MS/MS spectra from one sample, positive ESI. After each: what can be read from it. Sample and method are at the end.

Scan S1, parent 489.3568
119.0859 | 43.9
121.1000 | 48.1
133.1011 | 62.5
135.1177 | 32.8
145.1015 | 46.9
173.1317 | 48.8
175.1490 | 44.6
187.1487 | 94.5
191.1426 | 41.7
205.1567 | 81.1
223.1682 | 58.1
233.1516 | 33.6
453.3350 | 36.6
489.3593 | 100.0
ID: Ion formula C30H49O5+; adduct and structure open. Confidence 1.00. tR 4.2 min.
Annotated peaks: 119.0859: C9H11+; 133.1011: C10H13+; 145.1015: C11H13+; 173.1317: C13H17+; 187.1487: C14H19+; 191.1426: C13H19O+; 223.1682: C14H23O2+; 453.3350: C30H45O3+; 489.3593: C30H49O5+ (precursor)

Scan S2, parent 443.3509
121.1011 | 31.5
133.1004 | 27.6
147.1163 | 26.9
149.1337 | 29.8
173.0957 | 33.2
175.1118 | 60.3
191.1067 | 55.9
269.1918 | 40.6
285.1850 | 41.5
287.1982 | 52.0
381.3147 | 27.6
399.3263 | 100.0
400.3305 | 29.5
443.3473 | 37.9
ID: Ion formula C29H47O3+; adduct and structure open. Confidence 1.00. tR 5.7 min.
Annotated peaks: 121.1011: C9H13+; 133.1004: C10H13+; 147.1163: C11H15+; 173.0957: C12H13O+; 175.1118: C12H15O+; 191.1067: C12H15O2+; 285.1850: C19H25O2+; 381.3147: C27H41O+; 399.3263: C27H43O2+; 443.3473: C29H47O3+ (precursor)

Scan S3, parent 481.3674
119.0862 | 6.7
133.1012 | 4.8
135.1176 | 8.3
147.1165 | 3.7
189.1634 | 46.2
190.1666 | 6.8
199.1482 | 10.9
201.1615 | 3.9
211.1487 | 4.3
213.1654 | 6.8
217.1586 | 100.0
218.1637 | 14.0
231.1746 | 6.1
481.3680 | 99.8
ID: Ion formula C32H49O3+; adduct and structure open. Confidence 0.93. tR 7.9 min.
Annotated peaks: 119.0862: C9H11+; 133.1012: C10H13+; 135.1176: C10H15+; 189.1634: C14H21+; 199.1482: C15H19+; 211.1487: C16H19+; 217.1586: C15H21O+; 231.1746: C16H23O+; 481.3680: C32H49O3+ (precursor)

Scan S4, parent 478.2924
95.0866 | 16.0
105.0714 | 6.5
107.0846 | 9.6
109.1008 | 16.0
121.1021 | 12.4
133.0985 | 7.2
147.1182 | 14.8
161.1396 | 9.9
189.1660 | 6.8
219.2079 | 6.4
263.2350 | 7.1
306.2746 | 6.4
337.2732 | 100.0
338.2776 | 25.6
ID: Level 3: LPE 18:2 | C23H44NO7P | [M+H]+. tR 5.7 min.
Annotated peaks: 107.0846: C8H11+; 109.1008: C8H13+; 337.2732: C21H37O3+

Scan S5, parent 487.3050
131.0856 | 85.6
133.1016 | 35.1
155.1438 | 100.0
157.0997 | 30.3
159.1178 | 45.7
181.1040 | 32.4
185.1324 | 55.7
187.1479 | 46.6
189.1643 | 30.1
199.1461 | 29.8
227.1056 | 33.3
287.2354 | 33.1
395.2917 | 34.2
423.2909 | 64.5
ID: Ion formula C29H43O6+; adduct and structure open. Confidence 0.97. tR 4.8 min.
Annotated peaks: 131.0856: C10H11+; 133.1016: C10H13+; 155.1438: C10H19O+; 185.1324: C14H17+; 187.1479: C14H19+; 189.1643: C14H21+; 227.1056: C15H15O2+; 287.2354: C20H31O+; 423.2909: C28H39O3+

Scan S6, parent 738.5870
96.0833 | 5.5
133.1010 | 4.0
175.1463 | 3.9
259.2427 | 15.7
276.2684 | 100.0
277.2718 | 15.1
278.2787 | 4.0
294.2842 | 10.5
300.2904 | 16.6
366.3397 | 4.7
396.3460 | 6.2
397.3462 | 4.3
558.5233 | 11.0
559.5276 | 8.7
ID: Ion formula C43H80NO8+; adduct and structure open. Class: Sphingolipids. Confidence 0.98. tR 9.3 min.
Annotated peaks: 259.2427: C19H31+; 276.2684: C19H34N+; 300.2904: C18H38NO2+; 396.3460: C24H46NO3+; 397.3462: C28H45O+; 558.5233: C37H68NO2+; 559.5276: C34H71O5+

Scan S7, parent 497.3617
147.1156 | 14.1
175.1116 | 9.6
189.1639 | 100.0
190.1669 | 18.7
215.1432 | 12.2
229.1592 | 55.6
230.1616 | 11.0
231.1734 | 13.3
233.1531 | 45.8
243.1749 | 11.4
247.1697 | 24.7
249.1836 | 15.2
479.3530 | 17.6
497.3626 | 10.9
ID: Ion formula C32H49O4+; adduct and structure open. Confidence 1.00. tR 7.8 min.
Annotated peaks: 175.1116: C12H15O+; 189.1639: C14H21+; 215.1432: C15H19O+; 229.1592: C16H21O+; 231.1734: C16H23O+; 233.1531: C15H21O2+; 243.1749: C17H23O+; 247.1697: C16H23O2+; 249.1836: C16H25O2+; 479.3530: C32H47O3+; 497.3626: C32H49O4+ (precursor)

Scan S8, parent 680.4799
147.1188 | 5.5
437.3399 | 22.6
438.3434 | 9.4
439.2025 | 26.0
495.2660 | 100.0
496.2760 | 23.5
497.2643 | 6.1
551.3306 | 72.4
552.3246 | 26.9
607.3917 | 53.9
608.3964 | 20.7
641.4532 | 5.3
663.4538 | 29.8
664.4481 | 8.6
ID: Ion formula C42H67NO4P+; adduct and structure open. Confidence 0.94. tR 10.3 min.
Annotated peaks: 439.2025: C26H32O4P+; 495.2660: C30H40O4P+; 551.3306: C34H48O4P+; 552.3246: C33H47NO4P+; 607.3917: C38H56O4P+; 663.4538: C42H64O4P+; 664.4481: C41H63NO4P+

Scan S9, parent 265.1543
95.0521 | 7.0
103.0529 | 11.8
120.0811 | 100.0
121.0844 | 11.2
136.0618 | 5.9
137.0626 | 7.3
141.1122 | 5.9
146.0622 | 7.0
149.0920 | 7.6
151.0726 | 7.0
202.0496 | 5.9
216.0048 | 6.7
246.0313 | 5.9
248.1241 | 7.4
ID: C14H21N2O3+; most likely C14H20N2O3 as [M+H]+. No structure assigned. Confidence 0.96. tR 1.7 min.
Annotated peaks: 120.0811: C8H10N+; 149.0920: C5H13N2O3+
Chance of each structure for C14H20N2O3 [M+H]+: 2-(butylcarbamoylamino)-3-phenylpropanoic acid, CCCCNC(=O)NC(Cc1ccccc1)C(=O)O, p=15%; Phenamide, CC(C)(N)CC(=O)NC(Cc1ccccc1)C(=O)O, p=4%; something else, p=81%

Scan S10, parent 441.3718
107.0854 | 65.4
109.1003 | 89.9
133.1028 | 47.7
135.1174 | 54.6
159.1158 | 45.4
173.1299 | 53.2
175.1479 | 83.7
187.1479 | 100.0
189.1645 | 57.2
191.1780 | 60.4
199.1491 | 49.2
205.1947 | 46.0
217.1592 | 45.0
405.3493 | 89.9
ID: Ion formula C30H49O2+; adduct and structure open. Class: Prenol lipids. Confidence 1.00. tR 7.6 min.
Annotated peaks: 107.0854: C8H11+; 109.1003: C8H13+; 135.1174: C10H15+; 159.1158: C12H15+; 175.1479: C13H19+; 187.1479: C14H19+; 189.1645: C14H21+; 205.1947: C15H25+; 217.1592: C15H21O+; 405.3493: C30H45+

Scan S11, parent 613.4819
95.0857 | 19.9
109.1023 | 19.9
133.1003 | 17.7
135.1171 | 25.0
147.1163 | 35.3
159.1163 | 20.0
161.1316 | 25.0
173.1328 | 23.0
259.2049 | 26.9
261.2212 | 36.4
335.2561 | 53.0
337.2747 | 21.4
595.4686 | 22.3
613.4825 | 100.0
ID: C39H65O5+; most likely C39H64O5 as [M+H]+. No structure assigned. Class: Glycerolipids. Confidence 0.95. tR 8.3 min.
Annotated peaks: 95.0857: C7H11+; 133.1003: C10H13+; 135.1171: C10H15+; 147.1163: C11H15+; 159.1163: C12H15+; 161.1316: C12H17+; 173.1328: C13H17+; 259.2049: C18H27O+; 261.2212: C18H29O+; 335.2561: C21H35O3+; 337.2747: C21H37O3+; 595.4686: C39H63O4+; 613.4825: C39H65O5+ (precursor)

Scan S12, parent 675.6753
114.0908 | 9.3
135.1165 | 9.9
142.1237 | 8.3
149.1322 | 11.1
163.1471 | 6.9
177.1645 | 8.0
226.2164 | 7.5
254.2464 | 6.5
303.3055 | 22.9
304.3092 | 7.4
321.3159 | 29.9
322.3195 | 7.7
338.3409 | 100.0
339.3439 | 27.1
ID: Ion formula C44H87N2O2+; adduct and structure open. Confidence 0.99. tR 8.4 min.
Annotated peaks: 114.0908: C6H12NO+; 135.1165: C10H15+; 149.1322: C11H17+; 163.1471: C12H19+; 177.1645: C13H21+; 226.2164: C14H28NO+; 254.2464: C16H32NO+; 303.3055: C22H39+; 321.3159: C22H41O+; 338.3409: C22H44NO+

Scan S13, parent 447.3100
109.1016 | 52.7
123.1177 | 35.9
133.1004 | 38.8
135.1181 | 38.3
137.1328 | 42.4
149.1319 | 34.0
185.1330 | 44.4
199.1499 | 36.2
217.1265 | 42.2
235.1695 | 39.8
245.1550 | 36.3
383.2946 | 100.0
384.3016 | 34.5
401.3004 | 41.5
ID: Ion formula C27H43O5+; adduct and structure open. Confidence 0.96. tR 5.1 min.
Annotated peaks: 109.1016: C8H13+; 133.1004: C10H13+; 137.1328: C10H17+; 149.1319: C11H17+; 185.1330: C14H17+; 235.1695: C15H23O2+; 383.2946: C26H39O2+; 384.3016: C26H40O2+•

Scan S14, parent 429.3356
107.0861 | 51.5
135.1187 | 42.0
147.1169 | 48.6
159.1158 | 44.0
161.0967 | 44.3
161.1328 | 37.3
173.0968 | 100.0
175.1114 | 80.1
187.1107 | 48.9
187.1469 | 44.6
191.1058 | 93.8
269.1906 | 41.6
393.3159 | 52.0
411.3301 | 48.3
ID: C28H45O3+; most likely C28H44O3 as [M+H]+. No structure assigned. Confidence 0.77. tR 8.1 min.
Annotated peaks: 107.0861: C8H11+; 147.1169: C11H15+; 159.1158: C12H15+; 161.0967: C11H13O+; 161.1328: C12H17+; 173.0968: C12H13O+; 175.1114: C12H15O+; 187.1107: C13H15O+; 191.1058: C12H15O2+; 269.1906: C19H25O+; 393.3159: C28H41O+
Chance of each structure for C28H44O3 [M+H]+: Ergosterol peroxide, CC(C)C(C)C=CC(C)C1CCC2C1(C)CCC1C23C=CC2(CC(O)CCC12C)OO3, p=30%; CC(C)CC=CC(C)C1CCC2C1(C)CCC1C23C=CC2(CC(C)(O)CCC12C)OO3, p=9%; CC(C)C(C)C=CC(C)C1CCC2(C)C1CCC1C3(C)CCC(O)CC34C=CC12OO4, p=4%; something else, p=57%

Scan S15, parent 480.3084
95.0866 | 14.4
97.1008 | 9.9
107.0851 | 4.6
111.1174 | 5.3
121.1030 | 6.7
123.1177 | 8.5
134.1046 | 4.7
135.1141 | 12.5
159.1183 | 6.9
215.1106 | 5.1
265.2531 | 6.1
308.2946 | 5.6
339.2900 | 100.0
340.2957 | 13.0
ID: Level 3: LPE 18:1 | C23H46NO7P | [M+H]+. tR 6.0 min.
Annotated peaks: 97.1008: C7H13+; 107.0851: C8H11+; 111.1174: C8H15+; 123.1177: C9H15+; 265.2531: C18H33O+; 308.2946: C20H38NO+; 339.2900: C21H39O3+

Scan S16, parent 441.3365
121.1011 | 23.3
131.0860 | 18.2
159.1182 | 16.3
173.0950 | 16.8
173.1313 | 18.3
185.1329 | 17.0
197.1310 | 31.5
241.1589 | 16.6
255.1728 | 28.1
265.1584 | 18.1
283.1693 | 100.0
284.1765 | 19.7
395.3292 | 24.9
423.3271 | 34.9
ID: Ion formula C29H45O3+; adduct and structure open. Confidence 0.99. tR 4.7 min.
Annotated peaks: 121.1011: C9H13+; 131.0860: C10H11+; 173.0950: C12H13O+; 173.1313: C13H17+; 185.1329: C14H17+; 241.1589: C17H21O+; 255.1728: C18H23O+; 283.1693: C19H23O2+; 284.1765: C19H24O2+•; 395.3292: C28H43O+; 423.3271: C29H43O2+

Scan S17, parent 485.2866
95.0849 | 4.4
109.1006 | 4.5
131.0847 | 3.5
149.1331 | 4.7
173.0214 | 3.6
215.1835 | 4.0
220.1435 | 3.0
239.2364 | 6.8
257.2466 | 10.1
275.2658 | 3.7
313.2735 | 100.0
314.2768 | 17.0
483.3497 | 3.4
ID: C22H45O9P, [M+H]+: LPG 16:0 or an isomer (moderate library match). The spectrum gives chain length, not branching or attachment site. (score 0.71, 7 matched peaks). tR 6.0 min.
Annotated peaks: 109.1006: C8H13+; 173.0214: C3H10O6P+; 239.2364: C16H31O+; 257.2466: C16H33O2+; 313.2735: C19H37O3+

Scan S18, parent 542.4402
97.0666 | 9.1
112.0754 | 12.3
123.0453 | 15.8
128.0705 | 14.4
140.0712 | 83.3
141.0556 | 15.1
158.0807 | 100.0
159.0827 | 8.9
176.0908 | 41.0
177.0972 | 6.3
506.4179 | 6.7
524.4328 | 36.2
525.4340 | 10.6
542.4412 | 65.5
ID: Formula C31H59NO6 ([M+H]+), rings plus double bonds: 3. No structure assigned. tR 8.5 min.
Annotated peaks: 112.0754: C6H10NO+; 128.0705: C6H10NO2+; 140.0712: C7H10NO2+; 158.0807: C7H12NO3+; 176.0908: C7H14NO4+; 506.4179: C31H56NO4+; 524.4328: C31H58NO5+; 542.4412: C31H60NO6+ (precursor)

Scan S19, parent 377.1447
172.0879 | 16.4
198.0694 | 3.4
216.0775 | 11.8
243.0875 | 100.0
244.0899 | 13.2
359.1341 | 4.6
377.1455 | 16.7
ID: [M+H]+ of C17H20N4O6: Riboflavin, Cc1cc2nc3c(=O)[nH]c(=O)nc-3n(CC(O)C(O)C(O)CO)c2cc1C. Confidence 0.91. tR 2.7 min.
Annotated peaks: 172.0879: C12H12O+•; 216.0775: C11H10N3O2+; 243.0875: C12H11N4O2+ (piece *n1c2nc(=O)[nH]c(=O)c-2nc2cc(C)c(C)cc21); 359.1341: C17H19N4O5+; 377.1455: C17H21N4O6+ (precursor)
Chance of each structure for C17H20N4O6 [M+H]+: Riboflavin, Cc1cc2nc3c(=O)[nH]c(=O)nc-3n(CC(O)C(O)C(O)CO)c2cc1C, p=91%; something else, p=9%

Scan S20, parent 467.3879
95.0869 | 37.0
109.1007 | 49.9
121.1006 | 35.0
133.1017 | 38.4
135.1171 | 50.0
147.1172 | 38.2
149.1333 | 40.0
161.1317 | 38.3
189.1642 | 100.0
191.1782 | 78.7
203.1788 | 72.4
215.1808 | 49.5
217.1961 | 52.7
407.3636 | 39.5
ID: Ion formula C32H51O2+; adduct and structure open. Confidence 1.00. tR 8.9 min.
Annotated peaks: 109.1007: C8H13+; 121.1006: C9H13+; 133.1017: C10H13+; 135.1171: C10H15+; 147.1172: C11H15+; 149.1333: C11H17+; 161.1317: C12H17+; 189.1642: C14H21+; 203.1788: C15H23+

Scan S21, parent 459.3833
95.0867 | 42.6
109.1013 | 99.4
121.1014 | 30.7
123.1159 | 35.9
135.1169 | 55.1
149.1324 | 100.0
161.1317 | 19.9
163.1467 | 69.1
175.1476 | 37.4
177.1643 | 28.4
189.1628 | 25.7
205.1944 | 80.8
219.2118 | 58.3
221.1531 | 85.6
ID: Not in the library, but it fragments like Alpha-Boswellic acid (CC1(C)CCC2(C)CCC3(C)C(=CCC4C5(C)CCC(O)C(C)(C(=O)O)C5CCC43C)C2C1) offset by +2.0157 = +H2. Formula C30H50O3, [M+H]+. The scaffold is a hypothesis. tR 8.3 min.
Annotated peaks: 109.1013: C8H13+; 121.1014: C9H13+; 123.1159: C9H15+; 135.1169: C10H15+; 149.1324: C11H17+; 161.1317: C12H17+; 175.1476: C13H19+; 177.1643: C13H21+; 189.1628: C14H21+; 205.1944: C15H25+; 221.1531: C14H21O2+

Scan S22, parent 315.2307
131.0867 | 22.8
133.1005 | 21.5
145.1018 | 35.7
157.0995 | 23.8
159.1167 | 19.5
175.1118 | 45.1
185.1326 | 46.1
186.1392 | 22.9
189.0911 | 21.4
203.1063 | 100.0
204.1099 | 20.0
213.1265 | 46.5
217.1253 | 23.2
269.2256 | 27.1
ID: Ion formula C21H31O2+; adduct and structure open. Confidence 0.98. tR 3.8 min.
Annotated peaks: 133.1005: C10H13+; 145.1018: C11H13+; 159.1167: C12H15+; 175.1118: C12H15O+; 185.1326: C14H17+; 186.1392: C14H18+•; 189.0911: C12H13O2+; 203.1063: C13H15O2+; 213.1265: C15H17O+; 269.2256: C20H29+
Chance of each structure for C21H30O2 [M+H]+: Methyl dehydroabietate, COC(=O)C1(C)CCCC2(C)c3ccc(C(C)C)cc3CCC12, p=20%; C=C(C)C1CCc2cc(C(C)C)ccc2C1(C)CCC(=O)OC, p=3%; something else, p=77%

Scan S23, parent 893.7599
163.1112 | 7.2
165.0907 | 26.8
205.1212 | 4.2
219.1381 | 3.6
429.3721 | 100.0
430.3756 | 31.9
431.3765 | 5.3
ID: Ion formula C58H101O6+; adduct and structure open. Confidence 0.97. tR 9.1 min.
Annotated peaks: 163.1112: C11H15O+; 165.0907: C10H13O2+; 205.1212: C13H17O2+; 429.3721: C29H49O2+

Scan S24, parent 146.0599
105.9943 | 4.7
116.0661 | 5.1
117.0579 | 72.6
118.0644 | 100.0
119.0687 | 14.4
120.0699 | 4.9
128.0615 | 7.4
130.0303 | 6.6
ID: Ion formula C9H8NO+; adduct and structure open. Confidence 1.00. tR 3.0 min.
Annotated peaks: 117.0579: C8H7N+•; 118.0644: C8H8N+

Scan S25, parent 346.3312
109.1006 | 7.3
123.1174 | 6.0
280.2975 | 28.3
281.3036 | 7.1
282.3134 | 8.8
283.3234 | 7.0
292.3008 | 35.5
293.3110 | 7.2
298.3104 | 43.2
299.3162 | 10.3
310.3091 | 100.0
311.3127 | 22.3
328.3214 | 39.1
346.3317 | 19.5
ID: C20H44NO3+; most likely C20H43NO3 as [M+H]+. No structure assigned. Confidence 0.92. tR 6.1 min.
Annotated peaks: 109.1006: C8H13+; 123.1174: C9H15+; 292.3008: C20H38N+; 298.3104: C19H40NO+; 310.3091: C20H40NO+; 328.3214: C20H42NO2+; 346.3317: C20H44NO3+ (precursor)

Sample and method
Source: Atta texana
Mass spectrometer: maXis
Study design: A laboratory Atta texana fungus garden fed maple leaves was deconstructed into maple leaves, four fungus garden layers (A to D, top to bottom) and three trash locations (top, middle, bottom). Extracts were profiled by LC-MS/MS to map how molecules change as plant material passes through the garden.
Run details: material: fungus garden; setting: fungus garden layer B; extract: dichloromethane-methanol (2:1); method: C18 reversed phase LC, maXis Q-TOF, ESI positive
Project: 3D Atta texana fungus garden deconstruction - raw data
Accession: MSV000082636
